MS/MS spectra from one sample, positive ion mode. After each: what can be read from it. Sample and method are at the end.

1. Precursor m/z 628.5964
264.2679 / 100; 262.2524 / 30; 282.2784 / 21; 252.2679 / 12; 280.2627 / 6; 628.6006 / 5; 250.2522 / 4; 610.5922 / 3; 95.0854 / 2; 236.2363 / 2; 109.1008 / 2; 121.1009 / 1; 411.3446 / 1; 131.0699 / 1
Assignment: C42H78NO2+; most likely C42H79NO3 as [M+H-H2O]+. No structure assigned. Class: Sphingolipids. Confidence 0.99. Observed at 3764 s.
Assigned peaks: 628.6006 precursor | 282.2784 C18H36NO+ | 280.2627 C18H34NO+ | 264.2679 C18H34N+ | 262.2524 C18H32N+ | 252.2679 C17H34N+

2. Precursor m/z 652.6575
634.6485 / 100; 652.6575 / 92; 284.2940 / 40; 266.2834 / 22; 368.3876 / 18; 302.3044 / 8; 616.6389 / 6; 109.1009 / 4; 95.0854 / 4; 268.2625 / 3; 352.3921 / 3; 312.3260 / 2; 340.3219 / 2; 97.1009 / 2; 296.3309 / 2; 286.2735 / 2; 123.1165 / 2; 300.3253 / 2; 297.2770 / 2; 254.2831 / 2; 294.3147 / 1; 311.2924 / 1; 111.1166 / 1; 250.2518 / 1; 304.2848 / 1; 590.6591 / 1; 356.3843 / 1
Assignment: C42H86NO3+; most likely C42H85NO3 as [M+H]+. No structure assigned. Class: Sphingolipids. Confidence 0.97. Observed at 3772 s.
Assigned peaks: 652.6575 precursor | 634.6485 C42H84NO2+ loss of H2O | 616.6389 C42H82NO+ loss of 2 H2O | 368.3876 C24H50NO+ | 302.3044 C18H40NO2+ | 284.2940 C18H38NO+ | 266.2834 C18H36N+

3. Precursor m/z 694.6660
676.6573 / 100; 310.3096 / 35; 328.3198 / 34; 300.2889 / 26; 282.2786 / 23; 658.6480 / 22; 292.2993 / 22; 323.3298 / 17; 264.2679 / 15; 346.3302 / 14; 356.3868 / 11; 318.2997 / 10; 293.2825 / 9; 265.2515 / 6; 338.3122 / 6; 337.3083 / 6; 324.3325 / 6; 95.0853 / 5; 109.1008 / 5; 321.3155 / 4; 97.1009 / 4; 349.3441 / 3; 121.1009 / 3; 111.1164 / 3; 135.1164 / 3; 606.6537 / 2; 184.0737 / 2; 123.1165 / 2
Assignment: C44H88NO4+; most likely C44H87NO4 as [M+H]+. No structure assigned. Class: Sphingolipids. Confidence 0.95. Observed at 3776 s.
Assigned peaks: 676.6573 C44H86NO3+ loss of H2O | 658.6480 C44H84NO2+ loss of 2 H2O | 356.3868 C23H50NO+ | 346.3302 C20H44NO3+ | 337.3083 C22H41O2+ | 328.3198 C20H42NO2+ | 323.3298 C22H43O+ | 318.2997 C18H40NO3+ | 310.3096 C20H40NO+ | 300.2889 C18H38NO2+ | 293.2825 C20H37O+ | 292.2993 C20H38N+ | 282.2786 C18H36NO+ | 265.2515 C18H33O+ | 264.2679 C18H34N+ | 109.1008 C8H13+ | 95.0853 C7H11+

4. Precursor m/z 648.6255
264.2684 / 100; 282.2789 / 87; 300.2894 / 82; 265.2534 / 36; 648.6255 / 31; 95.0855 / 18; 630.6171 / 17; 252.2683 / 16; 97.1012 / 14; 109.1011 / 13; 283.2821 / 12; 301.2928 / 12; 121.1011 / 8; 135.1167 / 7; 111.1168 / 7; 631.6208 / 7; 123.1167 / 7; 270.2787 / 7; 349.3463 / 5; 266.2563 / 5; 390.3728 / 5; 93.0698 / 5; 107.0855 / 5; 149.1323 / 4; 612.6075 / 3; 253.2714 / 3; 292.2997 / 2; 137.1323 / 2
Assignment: Head-group and chain ions give ceramide: Cer 18:1;O2/24:1, C42H81NO3, [M+H]+. Observed at 3791 s.
Assigned peaks: 648.6255 precursor | 630.6171 C42H80NO2+ loss of H2O | 390.3728 C26H48NO+ | 349.3463 C24H45O+ | 300.2894 C18H38NO2+ | 282.2789 C18H36NO+ | 270.2787 C17H36NO+ | 265.2534 C18H33O+ | 264.2684 C18H34N+ | 252.2683 C17H34N+ | 135.1167 C10H15+ | 123.1167 C9H15+ | 121.1011 C9H13+ | 111.1168 C8H15+ | 109.1011 C8H13+ | 107.0855 C8H11+ | 97.1012 C7H13+ | 95.0855 C7H11+ | 93.0698 C7H9+

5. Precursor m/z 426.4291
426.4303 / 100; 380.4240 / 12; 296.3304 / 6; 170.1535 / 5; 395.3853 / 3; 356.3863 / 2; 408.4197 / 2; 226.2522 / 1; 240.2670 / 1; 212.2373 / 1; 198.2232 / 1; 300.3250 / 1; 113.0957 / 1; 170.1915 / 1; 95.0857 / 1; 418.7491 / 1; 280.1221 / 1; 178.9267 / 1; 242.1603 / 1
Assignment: The ion is C27H56NO2+. Confidence 0.97. Observed at 3794 s.
Assigned peaks: 426.4303 precursor | 408.4197 C27H54NO+ loss of H2O | 395.3853 C26H51O2+ loss of CH5N | 380.4240 C26H54N+ loss of CH2O2 | 356.3863 C23H50NO+ loss of C4H6O | 300.3250 C19H42NO+ loss of C8H14O | 296.3304 C20H42N+ loss of C7H14O2 | 240.2670 C16H34N+ loss of C11H22O2 | 226.2522 C15H32N+ | 212.2373 C14H30N+ | 170.1535 C10H20NO+ | 113.0957 C7H13O+ | 95.0857 C7H11+

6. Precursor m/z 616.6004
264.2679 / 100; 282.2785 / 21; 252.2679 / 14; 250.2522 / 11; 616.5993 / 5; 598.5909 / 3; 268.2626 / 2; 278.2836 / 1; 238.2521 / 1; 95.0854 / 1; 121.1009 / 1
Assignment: [M+H-H2O]+ of Cer 18:1;O2/23:1, C41H79NO3 (rule-based lipid annotation). Observed at 3799 s.
Assigned peaks: 616.5993 precursor | 282.2785 C18H36NO+ | 264.2679 C18H34N+ | 252.2679 C17H34N+ | 250.2522 C17H32N+

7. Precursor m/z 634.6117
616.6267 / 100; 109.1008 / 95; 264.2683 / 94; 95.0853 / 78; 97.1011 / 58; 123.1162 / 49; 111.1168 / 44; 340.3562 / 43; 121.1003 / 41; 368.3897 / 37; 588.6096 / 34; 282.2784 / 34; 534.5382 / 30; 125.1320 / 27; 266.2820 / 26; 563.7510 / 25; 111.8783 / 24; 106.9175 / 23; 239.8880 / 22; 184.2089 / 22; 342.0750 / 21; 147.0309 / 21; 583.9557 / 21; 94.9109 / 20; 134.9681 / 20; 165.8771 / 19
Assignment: Level 3: Cer 18:1;O2/23:1 | C41H79NO3 | [M+H]+. Observed at 3800 s.
Assigned peaks: 588.6096 C40H78NO+ loss of CH2O2 | 368.3897 C24H50NO+ | 340.3562 C22H46NO+ | 282.2784 C18H36NO+ | 266.2820 C18H36N+ | 264.2683 C18H34N+ | 125.1320 C9H17+ | 123.1162 C9H15+ | 121.1003 C9H13+ | 111.1168 C8H15+ | 109.1008 C8H13+ | 97.1011 C7H13+ | 95.0853 C7H11+

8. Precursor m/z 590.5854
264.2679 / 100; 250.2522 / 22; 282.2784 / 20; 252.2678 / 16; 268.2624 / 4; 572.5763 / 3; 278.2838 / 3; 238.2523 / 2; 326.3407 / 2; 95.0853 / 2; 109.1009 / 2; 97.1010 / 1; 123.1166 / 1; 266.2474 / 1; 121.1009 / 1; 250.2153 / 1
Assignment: Level 3: Cer 18:1;O2/21:0 | C39H77NO3 | [M+H-H2O]+. Double-bond positions are not determined. Observed at 3803 s.
Assigned peaks: 282.2784 C18H36NO+ | 268.2624 C17H34NO+ | 264.2679 C18H34N+ | 252.2678 C17H34N+ | 250.2522 C17H32N+

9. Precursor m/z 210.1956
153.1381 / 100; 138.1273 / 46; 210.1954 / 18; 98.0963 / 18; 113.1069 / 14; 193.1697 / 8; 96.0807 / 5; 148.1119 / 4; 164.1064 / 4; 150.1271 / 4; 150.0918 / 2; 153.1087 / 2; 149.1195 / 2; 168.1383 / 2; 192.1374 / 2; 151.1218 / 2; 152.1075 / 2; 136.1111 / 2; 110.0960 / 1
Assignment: C12H24N3+; most likely C12H23N3 as [M+H]+. No structure assigned. Confidence 0.85. Observed at 3808 s.
Assigned peaks: 210.1954 precursor | 193.1697 C12H21N2+ loss of NH3 | 153.1381 C9H17N2+ loss of C3H7N | 138.1273 C9H16N+ loss of C3H8N2 | 113.1069 C6H13N2+ loss of C6H11N | 98.0963 C6H12N+ loss of C6H12N2 | 96.0807 C6H10N+ loss of C6H14N2

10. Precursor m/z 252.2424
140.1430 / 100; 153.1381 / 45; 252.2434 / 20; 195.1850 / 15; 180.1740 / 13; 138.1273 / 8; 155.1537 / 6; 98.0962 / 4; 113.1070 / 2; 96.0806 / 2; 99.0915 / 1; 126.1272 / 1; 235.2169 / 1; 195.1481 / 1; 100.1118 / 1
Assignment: C15H30N3+; most likely C15H29N3 as [M+H]+. No structure assigned. Confidence 0.98. Observed at 3820 s.
Assigned peaks: 252.2434 precursor | 195.1850 C12H23N2+ loss of C3H7N | 180.1740 C12H22N+ loss of C3H8N2 | 155.1537 C9H19N2+ loss of C6H11N | 153.1381 C9H17N2+ loss of C6H13N | 140.1430 C9H18N+ loss of C6H12N2 | 138.1273 C9H16N+ loss of C6H14N2

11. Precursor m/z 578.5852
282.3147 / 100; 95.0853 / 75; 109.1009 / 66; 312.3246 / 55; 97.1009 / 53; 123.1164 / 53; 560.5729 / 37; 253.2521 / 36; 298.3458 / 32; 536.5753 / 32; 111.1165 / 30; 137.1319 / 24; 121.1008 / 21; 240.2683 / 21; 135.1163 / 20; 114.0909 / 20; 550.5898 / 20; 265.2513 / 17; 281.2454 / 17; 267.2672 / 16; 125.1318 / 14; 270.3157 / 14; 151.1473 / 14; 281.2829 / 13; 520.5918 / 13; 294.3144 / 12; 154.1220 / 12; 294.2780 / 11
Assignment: Tentative composition C38H76NO2+. Confidence 0.78. Observed at 3821 s.
Assigned peaks: 560.5729 C38H74NO+ loss of H2O | 550.5898 C37H76NO+ loss of CO | 536.5753 C36H74NO+ loss of C2H2O | 312.3246 C20H42NO+ | 298.3458 C20H44N+ | 294.3144 C20H40N+ | 294.2780 C19H36NO+ | 282.3147 C19H40N+ | 281.2829 C19H37O+ | 281.2454 C18H33O2+ | 270.3157 C18H40N+ | 267.2672 C18H35O+ | 265.2513 C18H33O+ | 253.2521 C17H33O+ | 240.2683 C16H34N+ | 154.1220 C9H16NO+ | 151.1473 C11H19+ | 137.1319 C10H17+ | 135.1163 C10H15+ | 125.1318 C9H17+ | 123.1164 C9H15+ | 121.1008 C9H13+ | 114.0909 C6H12NO+ | 111.1165 C8H15+ | 109.1009 C8H13+ | 97.1009 C7H13+ | 95.0853 C7H11+

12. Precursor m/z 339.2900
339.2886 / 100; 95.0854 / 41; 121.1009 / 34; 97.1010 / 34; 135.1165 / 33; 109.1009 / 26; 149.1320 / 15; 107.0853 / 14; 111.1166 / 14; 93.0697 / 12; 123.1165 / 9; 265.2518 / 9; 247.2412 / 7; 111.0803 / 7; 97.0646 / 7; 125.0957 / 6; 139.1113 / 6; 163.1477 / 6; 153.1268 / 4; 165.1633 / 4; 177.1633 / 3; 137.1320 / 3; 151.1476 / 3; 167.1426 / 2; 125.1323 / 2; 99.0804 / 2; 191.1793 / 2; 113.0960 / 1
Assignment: The ion is C21H39O3+. Confidence 1.00. Observed at 3830 s.
Assigned peaks: 339.2886 precursor | 265.2518 C18H33O+ loss of C3H6O2 | 247.2412 C18H31+ loss of C3H8O3 | 177.1633 C13H21+ loss of C8H18O3 | 167.1426 C11H19O+ loss of C10H20O2 | 165.1633 C12H21+ loss of C9H18O3 | 163.1477 C12H19+ loss of C9H20O3 | 153.1268 C10H17O+ loss of C11H22O2 | 151.1476 C11H19+ loss of C10H20O3 | 149.1320 C11H17+ loss of C10H22O3 | 139.1113 C9H15O+ | 137.1320 C10H17+ | 135.1165 C10H15+ | 125.1323 C9H17+ | 125.0957 C8H13O+ | 123.1165 C9H15+ | 121.1009 C9H13+ | 111.1166 C8H15+ | 111.0803 C7H11O+ | 109.1009 C8H13+ | 107.0853 C8H11+ | 97.1010 C7H13+ | 97.0646 C6H9O+ | 95.0854 C7H11+ | 93.0697 C7H9+

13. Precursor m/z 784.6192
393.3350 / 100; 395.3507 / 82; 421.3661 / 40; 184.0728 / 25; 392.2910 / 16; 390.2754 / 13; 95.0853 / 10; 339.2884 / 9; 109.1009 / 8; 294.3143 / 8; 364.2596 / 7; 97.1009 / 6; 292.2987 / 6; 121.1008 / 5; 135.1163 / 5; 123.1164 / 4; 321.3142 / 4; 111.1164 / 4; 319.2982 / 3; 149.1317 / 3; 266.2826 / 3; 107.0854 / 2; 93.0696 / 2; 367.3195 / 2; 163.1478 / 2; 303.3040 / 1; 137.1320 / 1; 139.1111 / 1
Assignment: The ion is C45H87NO7P+. Confidence 1.00. Observed at 3835 s.
Assigned peaks: 421.3661 C27H49O3+ | 395.3507 C25H47O3+ | 393.3350 C25H45O3+ | 364.2596 C18H39NO4P+ | 339.2884 C21H39O3+ | 321.3142 C22H41O+ | 294.3143 C20H40N+ | 292.2987 C20H38N+ | 184.0728 C5H15NO4P+ | 135.1163 C10H15+ | 123.1164 C9H15+ | 121.1008 C9H13+ | 109.1009 C8H13+ | 97.1009 C7H13+ | 95.0853 C7H11+

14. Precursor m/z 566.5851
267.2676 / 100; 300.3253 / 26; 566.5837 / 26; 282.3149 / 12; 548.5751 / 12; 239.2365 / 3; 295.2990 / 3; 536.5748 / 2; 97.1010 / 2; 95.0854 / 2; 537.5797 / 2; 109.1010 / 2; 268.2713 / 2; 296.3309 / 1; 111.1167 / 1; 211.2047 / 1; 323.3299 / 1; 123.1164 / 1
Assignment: C37H76NO2+; most likely C37H75NO2 as [M+H]+. No structure assigned. Confidence 0.91. Observed at 3839 s.
Assigned peaks: 566.5837 precursor | 548.5751 C37H74NO+ loss of H2O | 300.3253 C19H42NO+ | 282.3149 C19H40N+ | 267.2676 C18H35O+

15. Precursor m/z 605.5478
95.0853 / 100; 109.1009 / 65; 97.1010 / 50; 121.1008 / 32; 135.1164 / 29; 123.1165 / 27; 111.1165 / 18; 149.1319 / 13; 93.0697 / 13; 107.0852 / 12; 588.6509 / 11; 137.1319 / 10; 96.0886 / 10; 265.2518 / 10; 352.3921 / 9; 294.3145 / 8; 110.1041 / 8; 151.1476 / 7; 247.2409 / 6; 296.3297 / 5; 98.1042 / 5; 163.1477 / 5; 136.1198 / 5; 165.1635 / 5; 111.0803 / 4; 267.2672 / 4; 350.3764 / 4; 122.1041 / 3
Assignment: The ion is C39H73O4+. Class: Glycerolipids. Confidence 1.00. Observed at 3842 s.
Assigned peaks: 265.2518 C18H33O+ | 247.2409 C18H31+ | 165.1635 C12H21+ | 163.1477 C12H19+ | 151.1476 C11H19+ | 149.1319 C11H17+ | 137.1319 C10H17+ | 135.1164 C10H15+ | 123.1165 C9H15+ | 121.1008 C9H13+ | 111.1165 C8H15+ | 111.0803 C7H11O+ | 109.1009 C8H13+ | 107.0852 C8H11+ | 97.1010 C7H13+ | 95.0853 C7H11+ | 93.0697 C7H9+

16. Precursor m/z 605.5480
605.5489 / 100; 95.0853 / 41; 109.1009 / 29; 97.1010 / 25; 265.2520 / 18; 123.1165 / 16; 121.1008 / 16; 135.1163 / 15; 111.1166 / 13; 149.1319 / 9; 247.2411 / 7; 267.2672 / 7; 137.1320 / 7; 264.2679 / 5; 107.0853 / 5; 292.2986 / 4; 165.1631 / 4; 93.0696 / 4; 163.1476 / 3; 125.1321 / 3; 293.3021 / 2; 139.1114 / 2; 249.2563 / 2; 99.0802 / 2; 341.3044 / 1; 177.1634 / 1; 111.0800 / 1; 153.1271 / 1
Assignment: C39H73O4+; most likely C39H74O5 as [M+H-H2O]+. No structure assigned. Class: Glycerolipids. Confidence 0.95. Observed at 3849 s.
Assigned peaks: 605.5489 precursor | 267.2672 C18H35O+ | 265.2520 C18H33O+ | 249.2563 C18H33+ | 247.2411 C18H31+ | 165.1631 C12H21+ | 163.1476 C12H19+ | 149.1319 C11H17+ | 139.1114 C9H15O+ | 137.1320 C10H17+ | 135.1163 C10H15+ | 125.1321 C9H17+ | 123.1165 C9H15+ | 121.1008 C9H13+ | 111.1166 C8H15+ | 109.1009 C8H13+ | 107.0853 C8H11+ | 99.0802 C6H11O+ | 97.1010 C7H13+ | 95.0853 C7H11+ | 93.0696 C7H9+

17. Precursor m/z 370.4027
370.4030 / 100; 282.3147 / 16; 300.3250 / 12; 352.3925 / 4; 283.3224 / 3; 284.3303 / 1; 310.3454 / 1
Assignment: C24H52NO+; most likely C24H51NO as [M+H]+. No structure assigned. Confidence 0.82. Observed at 3850 s.
Assigned peaks: 370.4030 precursor | 352.3925 C24H50N+ loss of H2O | 310.3454 C21H44N+ loss of C3H8O | 300.3250 C19H42NO+ loss of C5H10 | 284.3303 C19H42N+ loss of C5H10O | 282.3147 C19H40N+ loss of C5H12O

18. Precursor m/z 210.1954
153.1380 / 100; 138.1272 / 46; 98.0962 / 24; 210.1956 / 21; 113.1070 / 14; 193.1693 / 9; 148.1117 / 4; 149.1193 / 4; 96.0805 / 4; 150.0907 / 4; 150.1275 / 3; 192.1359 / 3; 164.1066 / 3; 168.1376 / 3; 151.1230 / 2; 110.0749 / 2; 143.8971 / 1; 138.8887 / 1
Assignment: C12H24N3+; most likely C12H23N3 as [M+H]+. No structure assigned. Confidence 0.85. Observed at 3870 s.
Assigned peaks: 210.1956 precursor | 193.1693 C12H21N2+ loss of NH3 | 153.1380 C9H17N2+ loss of C3H7N | 138.1272 C9H16N+ loss of C3H8N2 | 113.1070 C6H13N2+ loss of C6H11N | 98.0962 C6H12N+ loss of C6H12N2 | 96.0805 C6H10N+ loss of C6H14N2

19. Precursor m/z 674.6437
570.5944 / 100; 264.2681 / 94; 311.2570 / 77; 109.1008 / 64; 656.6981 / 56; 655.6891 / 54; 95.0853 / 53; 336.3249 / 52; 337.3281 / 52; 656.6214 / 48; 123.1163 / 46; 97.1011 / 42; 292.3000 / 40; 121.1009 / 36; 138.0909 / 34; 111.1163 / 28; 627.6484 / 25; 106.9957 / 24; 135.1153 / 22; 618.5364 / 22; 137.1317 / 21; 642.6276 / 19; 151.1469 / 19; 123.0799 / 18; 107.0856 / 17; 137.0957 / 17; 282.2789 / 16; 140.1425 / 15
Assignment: Lipid: Cer 44:3;O2 (C44H83NO3, [M+H]+). Only the total of carbons and double bonds is known. Observed at 3879 s.
Assigned peaks: 570.5944 C40H76N+ loss of C4H8O3 | 336.3249 C22H42NO+ | 311.2570 C19H35O3+ | 292.3000 C20H38N+ | 282.2789 C18H36NO+ | 264.2681 C18H34N+ | 151.1469 C11H19+ | 140.1425 C9H18N+ | 138.0909 C8H12NO+ | 137.1317 C10H17+ | 137.0957 C9H13O+ | 135.1153 C10H15+ | 123.1163 C9H15+ | 123.0799 C8H11O+ | 121.1009 C9H13+ | 111.1163 C8H15+ | 109.1008 C8H13+ | 107.0856 C8H11+ | 97.1011 C7H13+ | 95.0853 C7H11+

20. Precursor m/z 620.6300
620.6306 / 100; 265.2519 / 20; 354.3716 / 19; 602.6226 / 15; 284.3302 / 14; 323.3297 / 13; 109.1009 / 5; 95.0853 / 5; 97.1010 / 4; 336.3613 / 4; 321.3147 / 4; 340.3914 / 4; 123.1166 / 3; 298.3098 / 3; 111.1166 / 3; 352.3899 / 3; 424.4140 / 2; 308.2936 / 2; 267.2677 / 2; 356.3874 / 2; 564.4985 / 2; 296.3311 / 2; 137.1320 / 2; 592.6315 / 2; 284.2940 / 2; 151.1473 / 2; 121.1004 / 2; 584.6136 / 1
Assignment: The ion is best explained as C41H82NO2+. Observed at 3880 s.
Assigned peaks: 620.6306 precursor | 602.6226 C41H80NO+ loss of H2O | 584.6136 C41H78N+ loss of 2 H2O | 424.4140 C27H54NO2+ loss of C14H28 | 356.3874 C23H50NO+ | 354.3716 C23H48NO+ | 340.3914 C23H50N+ | 336.3613 C23H46N+ | 323.3297 C22H43O+ | 321.3147 C22H41O+ | 308.2936 C20H38NO+ | 298.3098 C19H40NO+ | 296.3311 C20H42N+ | 284.3302 C19H42N+ | 284.2940 C18H38NO+ | 267.2677 C18H35O+ | 265.2519 C18H33O+ | 151.1473 C11H19+ | 137.1320 C10H17+ | 123.1166 C9H15+ | 121.1004 C9H13+ | 111.1166 C8H15+ | 109.1009 C8H13+ | 97.1010 C7H13+ | 95.0853 C7H11+

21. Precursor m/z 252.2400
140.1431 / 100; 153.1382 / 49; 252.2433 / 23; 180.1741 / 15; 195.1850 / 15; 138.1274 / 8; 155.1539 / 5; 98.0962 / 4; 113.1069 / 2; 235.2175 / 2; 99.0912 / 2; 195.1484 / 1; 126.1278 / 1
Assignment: C15H30N3+; most likely C15H29N3 as [M+H]+. No structure assigned. Confidence 0.98. Observed at 3883 s.
Assigned peaks: 252.2433 precursor | 195.1850 C12H23N2+ loss of C3H7N | 180.1741 C12H22N+ loss of C3H8N2 | 155.1539 C9H19N2+ loss of C6H11N | 153.1382 C9H17N2+ loss of C6H13N | 140.1431 C9H18N+ loss of C6H12N2 | 138.1274 C9H16N+ loss of C6H14N2

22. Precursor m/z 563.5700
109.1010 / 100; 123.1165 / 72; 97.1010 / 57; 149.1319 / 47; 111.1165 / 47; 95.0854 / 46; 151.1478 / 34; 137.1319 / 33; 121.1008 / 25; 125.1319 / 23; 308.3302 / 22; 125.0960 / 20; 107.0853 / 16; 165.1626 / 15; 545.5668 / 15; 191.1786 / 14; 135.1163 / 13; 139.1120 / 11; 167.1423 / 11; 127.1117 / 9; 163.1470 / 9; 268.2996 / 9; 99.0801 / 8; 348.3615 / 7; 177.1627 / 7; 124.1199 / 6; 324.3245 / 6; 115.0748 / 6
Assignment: C38H75O2+; most likely C38H74O2 as [M+H]+. No structure assigned. Confidence 0.95. Observed at 3886 s.
Assigned peaks: 545.5668 C38H73O+ loss of H2O | 191.1786 C14H23+ | 177.1627 C13H21+ | 167.1423 C11H19O+ | 165.1626 C12H21+ | 163.1470 C12H19+ | 151.1478 C11H19+ | 149.1319 C11H17+ | 139.1120 C9H15O+ | 137.1319 C10H17+ | 135.1163 C10H15+ | 127.1117 C8H15O+ | 125.1319 C9H17+ | 125.0960 C8H13O+ | 123.1165 C9H15+ | 121.1008 C9H13+ | 115.0748 C6H11O2+ | 111.1165 C8H15+ | 109.1010 C8H13+ | 107.0853 C8H11+ | 99.0801 C6H11O+ | 97.1010 C7H13+ | 95.0854 C7H11+

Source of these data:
Source: Homo sapiens
Mass spectrometer: LTQ Orbitrap Velos
Preparation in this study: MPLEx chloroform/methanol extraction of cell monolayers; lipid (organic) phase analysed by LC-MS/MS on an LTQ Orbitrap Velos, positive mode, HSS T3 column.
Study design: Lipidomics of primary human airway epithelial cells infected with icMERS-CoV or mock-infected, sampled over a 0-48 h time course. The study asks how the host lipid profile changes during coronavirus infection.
Time: 24 h
Method: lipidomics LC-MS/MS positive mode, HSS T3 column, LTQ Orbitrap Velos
Treatment: icMERS-CoV infection
Material: primary human airway epithelial cells
Study: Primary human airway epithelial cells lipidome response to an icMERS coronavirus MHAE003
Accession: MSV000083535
